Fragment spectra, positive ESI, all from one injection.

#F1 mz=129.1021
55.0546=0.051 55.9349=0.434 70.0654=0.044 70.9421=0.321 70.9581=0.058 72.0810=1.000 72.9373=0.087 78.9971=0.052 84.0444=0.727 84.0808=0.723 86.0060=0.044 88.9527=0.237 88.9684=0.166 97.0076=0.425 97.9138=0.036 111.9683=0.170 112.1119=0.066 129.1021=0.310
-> Ion formula C6H13N2O+; adduct and structure open. It comes off at 2.2 min.
Peaks: 55.0546 = C4H7+ | 70.0654 = C4H8N+ | 72.0810 = C4H10N+ | 84.0444 = C4H6NO+ | 84.0808 = C5H10N+ | 129.1021 = C6H13N2O+ (precursor)

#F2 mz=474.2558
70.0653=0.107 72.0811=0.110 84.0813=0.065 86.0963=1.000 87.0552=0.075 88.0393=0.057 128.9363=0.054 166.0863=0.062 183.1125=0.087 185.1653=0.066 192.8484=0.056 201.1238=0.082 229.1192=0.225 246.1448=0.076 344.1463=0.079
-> C20H36N5O8+; most likely C20H35N5O8 as [M+H]+. No structure assigned. It comes off at 2.4 min.
Peaks: 70.0653 = C4H8N+ | 72.0811 = C4H10N+ | 84.0813 = C5H10N+ | 86.0963 = C5H12N+ | 87.0552 = C3H7N2O+ | 88.0393 = C3H6NO2+ | 166.0863 = C9H12NO2+ | 183.1125 = C9H15N2O2+ | 185.1653 = C10H21N2O+ | 201.1238 = C9H17N2O3+ | 246.1448 = C10H20N3O4+

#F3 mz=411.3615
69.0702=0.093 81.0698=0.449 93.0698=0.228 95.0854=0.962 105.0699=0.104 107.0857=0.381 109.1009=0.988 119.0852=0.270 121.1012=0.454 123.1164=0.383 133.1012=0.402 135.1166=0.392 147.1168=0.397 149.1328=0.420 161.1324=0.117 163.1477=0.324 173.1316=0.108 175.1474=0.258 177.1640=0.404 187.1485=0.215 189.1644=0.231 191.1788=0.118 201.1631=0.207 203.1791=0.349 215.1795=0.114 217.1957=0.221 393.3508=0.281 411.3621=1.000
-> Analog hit: Protopanaxatriol | CC(C)=CCCC(C)(O)C1CCC2(C)C1C(O)CC1C3(C)CCC(O)C(C)(C)C3C(O)CC12C | [M+H-2H2O]+ | delta -30.0106 | -CH2O. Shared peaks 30, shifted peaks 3. That gives C29H47O+. The scaffold is a hypothesis. It comes off at 7.9 min.
Peaks: 69.0702 = C5H9+ | 81.0698 = C6H9+ | 93.0698 = C7H9+ | 95.0854 = C7H11+ | 105.0699 = C8H9+ | 107.0857 = C8H11+ | 109.1009 = C8H13+ | 119.0852 = C9H11+ | 121.1012 = C9H13+ | 123.1164 = C9H15+ | 133.1012 = C10H13+ | 135.1166 = C10H15+ | 147.1168 = C11H15+ | 149.1328 = C11H17+ | 161.1324 = C12H17+ | 163.1477 = C12H19+ | 173.1316 = C13H17+ | 175.1474 = C13H19+ | 177.1640 = C13H21+ | 187.1485 = C14H19+ | 189.1644 = C14H21+ | 201.1631 = C15H21+ | 203.1791 = C15H23+ | 215.1795 = C16H23+ | 217.1957 = C16H25+ | 393.3508 = C29H45+ | 411.3621 = C29H47O+ (precursor)

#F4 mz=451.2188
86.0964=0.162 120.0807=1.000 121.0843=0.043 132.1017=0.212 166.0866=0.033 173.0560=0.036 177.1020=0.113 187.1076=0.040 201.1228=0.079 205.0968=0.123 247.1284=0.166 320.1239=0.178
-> C21H31N4O7+; most likely C21H30N4O7 as [M+H]+. No structure assigned. Likely class: Polypeptides. It comes off at 2.8 min.
Peaks: 86.0964 = C5H12N+ | 120.0807 = C8H10N+ | 132.1017 = C6H14NO2+ | 177.1020 = C10H13N2O+ | 187.1076 = C8H15N2O3+ | 201.1228 = C9H17N2O3+ | 205.0968 = C11H13N2O2+ | 247.1284 = C10H19N2O5+ | 320.1239 = C15H18N3O5+
Structure candidates for C21H30N4O7 [M+H]+, most likely first: CCC(C)C(NC(=O)C(CC(=O)O)NC(=O)CNC(=O)C(N)Cc1ccccc1)C(=O)O (in silico), p=0.12 | CC(C)CC(NC(=O)C(CC(=O)O)NC(=O)CNC(=O)C(N)Cc1ccccc1)C(=O)O (in silico), p=0.03 | not listed, p=0.85

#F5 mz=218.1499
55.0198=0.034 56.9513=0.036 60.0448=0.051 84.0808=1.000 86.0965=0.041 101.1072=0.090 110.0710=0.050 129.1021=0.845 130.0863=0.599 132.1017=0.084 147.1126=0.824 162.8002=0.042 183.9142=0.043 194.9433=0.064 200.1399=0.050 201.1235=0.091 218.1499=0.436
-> Ion formula C9H20N3O3+; adduct and structure open. Likely class: Carboxylic acids and derivatives. It comes off at 0.7 min.
Peaks: 60.0448 = C2H6NO+ | 84.0808 = C5H10N+ | 86.0965 = C5H12N+ | 101.1072 = C5H13N2+ | 110.0710 = C5H8N3+ | 129.1021 = C6H13N2O+ | 130.0863 = C6H12NO2+ | 132.1017 = C6H14NO2+ | 147.1126 = C6H15N2O2+ | 200.1399 = C9H18N3O2+ | 201.1235 = C9H17N2O3+ | 218.1499 = C9H20N3O3+ (precursor)

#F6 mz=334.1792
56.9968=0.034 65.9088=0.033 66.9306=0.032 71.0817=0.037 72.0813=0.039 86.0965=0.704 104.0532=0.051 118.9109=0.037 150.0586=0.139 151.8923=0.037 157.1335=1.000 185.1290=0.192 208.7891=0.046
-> C14H28N3O4S+; most likely C14H27N3O4S as [M+H]+. No structure assigned. Likely class: Polypeptides. It comes off at 2.0 min.
Peaks: 86.0965 = C5H12N+ | 104.0532 = C4H10NS+ | 150.0586 = C5H12NO2S+ | 157.1335 = C8H17N2O+ | 185.1290 = C9H17N2O2+
Structure candidates for C14H27N3O4S [M+H]+, most likely first: Ile-Ala-Met, CCC(C)C(N)C(=O)NC(C)C(=O)NC(CCSC)C(=O)O, p=0.50 | not listed, p=0.50

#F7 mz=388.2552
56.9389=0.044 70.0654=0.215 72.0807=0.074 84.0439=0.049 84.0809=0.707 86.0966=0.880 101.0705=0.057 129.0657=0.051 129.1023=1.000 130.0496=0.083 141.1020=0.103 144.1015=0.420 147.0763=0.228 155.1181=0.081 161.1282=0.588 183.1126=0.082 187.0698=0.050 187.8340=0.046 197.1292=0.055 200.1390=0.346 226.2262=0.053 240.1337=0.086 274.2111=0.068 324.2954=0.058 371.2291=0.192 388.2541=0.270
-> C17H34N5O5+; most likely C17H33N5O5 as [M+H]+. No structure assigned. It comes off at 0.5 min.
Peaks: 70.0654 = C4H8N+ | 72.0807 = C4H10N+ | 84.0439 = C4H6NO+ | 84.0809 = C5H10N+ | 86.0966 = C5H12N+ | 101.0705 = C4H9N2O+ | 129.0657 = C5H9N2O2+ | 129.1023 = C6H13N2O+ | 130.0496 = C5H8NO3+ | 141.1020 = C7H13N2O+ | 144.1015 = C7H14NO2+ | 147.0763 = C5H11N2O3+ | 155.1181 = C8H15N2O+ | 161.1282 = C7H17N2O2+ | 183.1126 = C9H15N2O2+ | 197.1292 = C10H17N2O2+ | 200.1390 = C9H18N3O2+ | 240.1337 = C11H18N3O3+ | 274.2111 = C13H28N3O3+ | 371.2291 = C17H31N4O5+ | 388.2541 = C17H34N5O5+ (precursor)

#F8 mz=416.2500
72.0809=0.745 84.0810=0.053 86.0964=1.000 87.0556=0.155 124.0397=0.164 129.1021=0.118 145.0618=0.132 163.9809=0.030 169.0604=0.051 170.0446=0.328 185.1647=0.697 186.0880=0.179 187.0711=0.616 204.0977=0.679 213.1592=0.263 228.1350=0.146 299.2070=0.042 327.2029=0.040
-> C18H34N5O6+; most likely C18H33N5O6 as [M+H]+. No structure assigned. Likely class: Polypeptides. It comes off at 0.8 min.
Peaks: 72.0809 = C4H10N+ | 84.0810 = C5H10N+ | 86.0964 = C5H12N+ | 87.0556 = C3H7N2O+ | 124.0397 = C6H6NO2+ | 129.1021 = C6H13N2O+ | 169.0604 = C7H9N2O3+ | 170.0446 = C7H8NO4+ | 185.1647 = C10H21N2O+ | 186.0880 = C7H12N3O3+ | 187.0711 = C7H11N2O4+ | 204.0977 = C7H14N3O4+ | 213.1592 = C11H21N2O2+ | 228.1350 = C10H18N3O3+ | 299.2070 = C14H27N4O3+

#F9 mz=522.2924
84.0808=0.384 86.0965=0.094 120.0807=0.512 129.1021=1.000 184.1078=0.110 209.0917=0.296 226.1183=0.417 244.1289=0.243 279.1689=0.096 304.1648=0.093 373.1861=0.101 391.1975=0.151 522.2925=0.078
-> C25H40N5O7+; most likely C25H39N5O7 as [M+H]+. No structure assigned. Likely class: Polypeptides. It comes off at 3.1 min.
Peaks: 84.0808 = C5H10N+ | 86.0965 = C5H12N+ | 120.0807 = C8H10N+ | 129.1021 = C6H13N2O+ | 184.1078 = C8H14N3O2+ | 209.0917 = C10H13N2O3+ | 226.1183 = C10H16N3O3+ | 244.1289 = C10H18N3O4+ | 304.1648 = C16H22N3O3+ | 373.1861 = C19H25N4O4+ | 391.1975 = C19H27N4O5+ | 522.2925 = C25H40N5O7+ (precursor)
Structure candidates for C25H39N5O7 [M+H]+, most likely first: CC(C)CC(NC(=O)C(Cc1ccccc1)NC(=O)C(CCCCN)NC(=O)C(N)CC(=O)O)C(=O)O (in silico), p=0.05 | CCC(C)C(NC(=O)C(Cc1ccccc1)NC(=O)C(CCCCN)NC(=O)C(N)CC(=O)O)C(=O)O (in silico), p=0.05 | not listed, p=0.90

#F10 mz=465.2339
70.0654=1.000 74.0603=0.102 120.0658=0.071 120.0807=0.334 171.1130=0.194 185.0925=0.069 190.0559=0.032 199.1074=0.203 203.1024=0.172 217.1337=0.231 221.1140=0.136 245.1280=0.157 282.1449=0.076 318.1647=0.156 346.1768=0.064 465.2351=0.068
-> C22H33N4O7+; most likely C22H32N4O7 as [M+H]+. No structure assigned. Likely class: Polypeptides. It comes off at 2.2 min.
Peaks: 70.0654 = C4H8N+ | 74.0603 = C3H8NO+ | 120.0658 = C4H10NO3+ | 120.0807 = C8H10N+ | 171.1130 = C8H15N2O2+ | 185.0925 = C8H13N2O3+ | 199.1074 = C9H15N2O3+ | 203.1024 = C8H15N2O4+ | 217.1337 = C13H17N2O+ | 221.1140 = C8H17N2O5+ | 245.1280 = C14H17N2O2+ | 282.1449 = C13H20N3O4+ | 318.1647 = C13H24N3O6+ | 346.1768 = C18H24N3O4+ | 465.2351 = C22H33N4O7+ (precursor)
Structure candidates for C22H32N4O7 [M+H]+, most likely first: CC(O)C(NC(=O)C(NC(=O)C1CCCN1C(=O)C(N)Cc1ccccc1)C(C)O)C(=O)O (in silico), p=0.20 | not listed, p=0.80

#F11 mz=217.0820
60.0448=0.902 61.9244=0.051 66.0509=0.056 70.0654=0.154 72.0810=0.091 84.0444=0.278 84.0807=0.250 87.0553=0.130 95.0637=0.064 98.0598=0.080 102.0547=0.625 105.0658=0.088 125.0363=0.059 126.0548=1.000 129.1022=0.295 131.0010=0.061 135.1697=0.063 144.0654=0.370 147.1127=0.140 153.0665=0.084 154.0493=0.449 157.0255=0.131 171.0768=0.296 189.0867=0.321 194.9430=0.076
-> Ion formula C8H13N2O5+; adduct and structure open. Possibly formed in the source. It comes off at 0.8 min.
Peaks: 60.0448 = C2H6NO+ | 70.0654 = C4H8N+ | 72.0810 = C4H10N+ | 84.0444 = C4H6NO+ | 84.0807 = C5H10N+ | 87.0553 = C3H7N2O+ | 98.0598 = C5H8NO+ | 102.0547 = C4H8NO2+ | 105.0658 = C3H9N2O2+ | 126.0548 = C6H8NO2+ | 129.1022 = C6H13N2O+ | 144.0654 = C6H10NO3+ | 153.0665 = C7H9N2O2+ | 154.0493 = C7H8NO3+ | 171.0768 = C7H11N2O3+ | 189.0867 = C7H13N2O4+

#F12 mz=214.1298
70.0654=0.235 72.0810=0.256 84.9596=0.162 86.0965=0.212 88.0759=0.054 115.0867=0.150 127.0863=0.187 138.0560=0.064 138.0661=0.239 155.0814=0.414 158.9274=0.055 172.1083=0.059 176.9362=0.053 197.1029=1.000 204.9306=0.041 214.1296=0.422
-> Ion formula C8H16N5O2+; adduct and structure open. It comes off at 2.2 min.
Peaks: 70.0654 = C4H8N+ | 72.0810 = C4H10N+ | 86.0965 = C5H12N+ | 88.0759 = C4H10NO+ | 115.0867 = C5H11N2O+ | 127.0863 = C6H11N2O+ | 138.0661 = C6H8N3O+ | 155.0814 = C7H11N2O2+ | 172.1083 = C7H14N3O2+ | 197.1029 = C8H13N4O2+ | 214.1296 = C8H16N5O2+ (precursor)

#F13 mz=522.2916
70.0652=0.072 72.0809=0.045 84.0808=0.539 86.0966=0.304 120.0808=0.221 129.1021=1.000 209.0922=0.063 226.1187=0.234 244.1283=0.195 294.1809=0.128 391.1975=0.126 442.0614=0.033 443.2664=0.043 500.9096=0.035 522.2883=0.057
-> C25H40N5O7+; most likely C25H39N5O7 as [M+H]+. No structure assigned. Likely class: Polypeptides. It comes off at 2.6 min.
Peaks: 70.0652 = C4H8N+ | 72.0809 = C4H10N+ | 84.0808 = C5H10N+ | 86.0966 = C5H12N+ | 120.0808 = C8H10N+ | 129.1021 = C6H13N2O+ | 209.0922 = C10H13N2O3+ | 226.1187 = C10H16N3O3+ | 244.1283 = C10H18N3O4+ | 294.1809 = C15H24N3O3+ | 391.1975 = C19H27N4O5+ | 443.2664 = C24H35N4O4+ | 522.2883 = C25H40N5O7+ (precursor)
Structure candidates for C25H39N5O7 [M+H]+, most likely first: CC(C)CC(NC(=O)C(Cc1ccccc1)NC(=O)C(CCCCN)NC(=O)C(N)CC(=O)O)C(=O)O (in silico), p=0.05 | CCC(C)C(NC(=O)C(Cc1ccccc1)NC(=O)C(CCCCN)NC(=O)C(N)CC(=O)O)C(=O)O (in silico), p=0.05 | not listed, p=0.90

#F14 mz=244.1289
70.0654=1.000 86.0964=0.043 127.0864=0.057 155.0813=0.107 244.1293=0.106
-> Ion formula C10H18N3O4+; adduct and structure open. Likely class: Carboxylic acids and derivatives. It comes off at 3.1 min.
Peaks: 70.0654 = C4H8N+ | 86.0964 = C5H12N+ | 127.0864 = C6H11N2O+ | 155.0813 = C7H11N2O2+ | 244.1293 = C10H18N3O4+ (precursor)

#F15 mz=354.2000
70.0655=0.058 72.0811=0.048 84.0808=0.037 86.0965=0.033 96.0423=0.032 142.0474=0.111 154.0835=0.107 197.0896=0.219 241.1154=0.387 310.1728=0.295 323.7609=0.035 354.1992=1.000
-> C15H29N3NaO5+; most likely C15H29N3O5 as [M+Na]+. No structure assigned. It comes off at 2.1 min.
Peaks: 70.0655 = C4H8N+ | 72.0811 = C4H10N+ | 84.0808 = C5H10N+ | 86.0965 = C5H12N+ | 96.0423 = C3H7NNaO+ | 142.0474 = C4H9NNaO3+ | 154.0835 = C6H13NNaO2+ | 197.0896 = C7H14N2NaO3+ | 241.1154 = C9H18N2NaO4+ | 310.1728 = C13H25N3NaO4+ | 354.1992 = C15H29N3NaO5+ (precursor)

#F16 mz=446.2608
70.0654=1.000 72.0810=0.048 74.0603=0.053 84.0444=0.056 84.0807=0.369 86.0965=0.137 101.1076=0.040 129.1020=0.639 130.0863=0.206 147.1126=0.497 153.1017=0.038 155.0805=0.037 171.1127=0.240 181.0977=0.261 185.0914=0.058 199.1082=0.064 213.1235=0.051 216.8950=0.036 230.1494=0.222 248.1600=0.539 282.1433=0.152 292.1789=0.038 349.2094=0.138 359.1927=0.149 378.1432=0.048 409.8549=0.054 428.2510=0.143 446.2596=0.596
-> C19H36N5O7+; most likely C19H35N5O7 as [M+H]+. No structure assigned. Likely class: Polypeptides. It comes off at 2.0 min.
Peaks: 70.0654 = C4H8N+ | 72.0810 = C4H10N+ | 74.0603 = C3H8NO+ | 84.0444 = C4H6NO+ | 84.0807 = C5H10N+ | 86.0965 = C5H12N+ | 101.1076 = C5H13N2+ | 129.1020 = C6H13N2O+ | 130.0863 = C6H12NO2+ | 147.1126 = C6H15N2O2+ | 171.1127 = C8H15N2O2+ | 181.0977 = C9H13N2O2+ | 185.0914 = C8H13N2O3+ | 199.1082 = C9H15N2O3+ | 213.1235 = C10H17N2O3+ | 230.1494 = C10H20N3O3+ | 248.1600 = C10H22N3O4+ | 282.1433 = C13H20N3O4+ | 359.1927 = C15H27N4O6+ | 428.2510 = C19H34N5O6+ | 446.2596 = C19H36N5O7+ (precursor)
Structure candidates for C19H35N5O7 [M+H]+, most likely first: CC(O)C(NC(=O)C1CCCN1)C(=O)NC(C(=O)NC(CCCCN)C(=O)O)C(C)O (in silico), p=0.22 | not listed, p=0.78

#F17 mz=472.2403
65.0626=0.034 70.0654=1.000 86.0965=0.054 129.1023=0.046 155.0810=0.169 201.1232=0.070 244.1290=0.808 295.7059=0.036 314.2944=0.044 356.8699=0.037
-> C20H34N5O8+; most likely C20H33N5O8 as [M+H]+. No structure assigned. Likely class: Polypeptides. It comes off at 2.1 min.
Peaks: 70.0654 = C4H8N+ | 86.0965 = C5H12N+ | 129.1023 = C6H13N2O+ | 155.0810 = C7H11N2O2+ | 201.1232 = C9H17N2O3+ | 244.1290 = C10H18N3O4+

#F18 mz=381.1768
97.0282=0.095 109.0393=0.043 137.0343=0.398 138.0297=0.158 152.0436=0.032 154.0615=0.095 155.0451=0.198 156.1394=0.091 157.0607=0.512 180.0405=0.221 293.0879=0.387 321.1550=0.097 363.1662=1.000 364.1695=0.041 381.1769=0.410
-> C17H25N4O6+; most likely C17H24N4O6 as [M+H]+. No structure assigned. It comes off at 3.7 min.
Peaks: 97.0282 = C5H5O2+ | 109.0393 = C5H5N2O+ | 137.0343 = C6H5N2O2+ | 138.0297 = C5H4N3O2+ | 154.0615 = C6H8N3O2+ | 155.0451 = C6H7N2O3+ | 157.0607 = C6H9N2O3+ | 180.0405 = C7H6N3O3+ | 293.0879 = C12H13N4O5+ | 321.1550 = C15H21N4O4+ | 363.1662 = C17H23N4O5+ | 381.1769 = C17H25N4O6+ (precursor)

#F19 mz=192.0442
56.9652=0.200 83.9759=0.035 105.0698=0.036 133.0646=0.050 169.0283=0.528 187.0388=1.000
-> Unassigned. It comes off at 3.9 min.

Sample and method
Sample origin: Rattus
MS platform: Q Exactive
Preparation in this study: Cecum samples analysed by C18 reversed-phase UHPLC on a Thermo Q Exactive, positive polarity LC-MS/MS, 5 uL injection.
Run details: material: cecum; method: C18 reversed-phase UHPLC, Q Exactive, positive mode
Dataset: SEED - Rat Cecum
